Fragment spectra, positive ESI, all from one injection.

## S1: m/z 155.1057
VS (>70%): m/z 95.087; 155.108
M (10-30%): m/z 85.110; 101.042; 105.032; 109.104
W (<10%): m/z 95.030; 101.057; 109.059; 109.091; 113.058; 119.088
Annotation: The ion is C9H15O2+. Estimated probability 0.94. Retention 214 s.
Candidates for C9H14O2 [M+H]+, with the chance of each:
  Godecke, O=C1CC2(CCCCC2)CO1: 0.11
  (4-methylcyclohex-2-en-1-yl) acetate, CC(=O)OC1C=CC(C)CC1: 0.04
  other: 0.85
Fragment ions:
  95.087 C7H11+ (C2H4O2 lost)
  113.058 C6H9O2+ (C3H6 lost)
  155.108 C9H15O2+ (precursor)

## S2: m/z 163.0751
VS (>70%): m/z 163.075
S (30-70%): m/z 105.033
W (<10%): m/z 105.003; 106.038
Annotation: The ion is C10H11O2+. Estimated probability 1.00. Retention 240 s.
Candidates, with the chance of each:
  Allyl benzoate, C=CCOC(=O)c1ccccc1 as [M+H]+: 0.23
  Benzoylacetone, CC(=O)CC(=O)c1ccccc1 as [M+H]+: 0.11
  3-hydroxypropyl benzoate, O=C(OCCCO)c1ccccc1 as [M+H-H2O]+: 0.06
  other: 0.60
Fragment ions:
  105.033 C7H5O+ (C3H6O lost)
  163.075 C10H11O2+ (precursor)

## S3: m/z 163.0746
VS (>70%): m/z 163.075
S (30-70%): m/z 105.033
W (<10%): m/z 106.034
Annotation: The ion is C10H11O2+. May be an in-source fragment. Estimated probability 1.00. Retention 244 s.
Fragment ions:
  105.033 C7H5O+ (C3H6O lost)
  163.075 C10H11O2+ (precursor)

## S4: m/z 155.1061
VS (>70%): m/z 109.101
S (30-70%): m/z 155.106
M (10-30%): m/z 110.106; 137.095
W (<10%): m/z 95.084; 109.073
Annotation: C9H15O2+; most likely C9H14O2 as [M+H]+. No structure assigned. Estimated probability 0.97. Retention 258 s.
Candidates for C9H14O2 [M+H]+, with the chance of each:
  2-nonen-4-olide, CCCCCC1C=CC(=O)O1: 0.43
  2-butan-2-yl-2,3-dihydropyran-6-one, CCC(C)C1CC=CC(=O)O1: 0.05
  2-butyl-3-methyl-2H-furan-5-one, CCCCC1OC(=O)C=C1C: 0.03
  other: 0.49
Fragment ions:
  95.084 C7H11+ (C2H4O2 lost)
  109.101 C8H13+ (CH2O2 lost)
  137.095 C9H13O+ (H2O lost)
  155.106 C9H15O2+ (precursor)

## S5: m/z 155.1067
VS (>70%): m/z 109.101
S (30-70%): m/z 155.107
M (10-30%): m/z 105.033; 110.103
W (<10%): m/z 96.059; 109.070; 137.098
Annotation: C9H15O2+; most likely C9H14O2 as [M+H]+. No structure assigned. Estimated probability 0.94. Retention 260 s.
Candidates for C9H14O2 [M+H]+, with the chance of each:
  2-nonen-4-olide, CCCCCC1C=CC(=O)O1: 0.43
  2-butan-2-yl-2,3-dihydropyran-6-one, CCC(C)C1CC=CC(=O)O1: 0.05
  2-butyl-3-methyl-2H-furan-5-one, CCCCC1OC(=O)C=C1C: 0.03
  other: 0.49
Fragment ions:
  109.101 C8H13+ (CH2O2 lost)
  137.098 C9H13O+ (H2O lost)
  155.107 C9H15O2+ (precursor)

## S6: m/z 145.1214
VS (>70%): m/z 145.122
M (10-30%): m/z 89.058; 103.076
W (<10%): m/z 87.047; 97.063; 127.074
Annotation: C8H17O2+; most likely C8H16O2 as [M+H]+. No structure assigned. Estimated probability 0.97. Retention 276 s.
Candidates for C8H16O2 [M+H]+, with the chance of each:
  octanoate, CCCCCCCC(=O)O: 0.30
  Methyl heptanoate, CCCCCCC(=O)OC: 0.13
  other: 0.57
Fragment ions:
  97.063 C6H9O+ (C2H8O lost)
  103.076 C5H11O2+ (C3H6 lost)
  145.122 C8H17O2+ (precursor)

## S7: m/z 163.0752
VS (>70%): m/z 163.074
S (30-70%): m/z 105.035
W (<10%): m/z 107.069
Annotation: The ion is C10H11O2+. Estimated probability 0.99. Retention 314 s.
Candidates, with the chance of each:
  Benzoylacetone, CC(=O)CC(=O)c1ccccc1 as [M+H]+: 0.04
  Allyl benzoate, C=CCOC(=O)c1ccccc1 as [M+H]+: 0.04
  3-hydroxypropyl benzoate, O=C(OCCCO)c1ccccc1 as [M+H-H2O]+: 0.04
  other: 0.88
Fragment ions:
  105.035 C7H5O+ (C3H6O lost)
  163.074 C10H11O2+ (precursor)

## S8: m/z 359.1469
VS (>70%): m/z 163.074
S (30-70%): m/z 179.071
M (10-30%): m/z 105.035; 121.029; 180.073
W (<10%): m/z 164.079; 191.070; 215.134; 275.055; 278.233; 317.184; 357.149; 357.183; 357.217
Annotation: C20H23O6+; most likely C20H22O6 as [M+H]+. No structure assigned. Estimated probability 0.92. Retention 315 s.
Fragment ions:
  105.035 C7H5O+
  121.029 C7H5O2+
  163.074 C10H11O2+
  179.071 C10H11O3+
  191.070 C11H11O3+
  275.055 C14H11O6+ (C6H12 lost)

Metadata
Source given for the study: environmental samples
Instrument: maXis
Run details: setting: semi-arid steppe facility; treatment: cadaver decomposition; method: reverse phase C18, positive ESI, maXis II; material: soil swab near human cadaver
Title: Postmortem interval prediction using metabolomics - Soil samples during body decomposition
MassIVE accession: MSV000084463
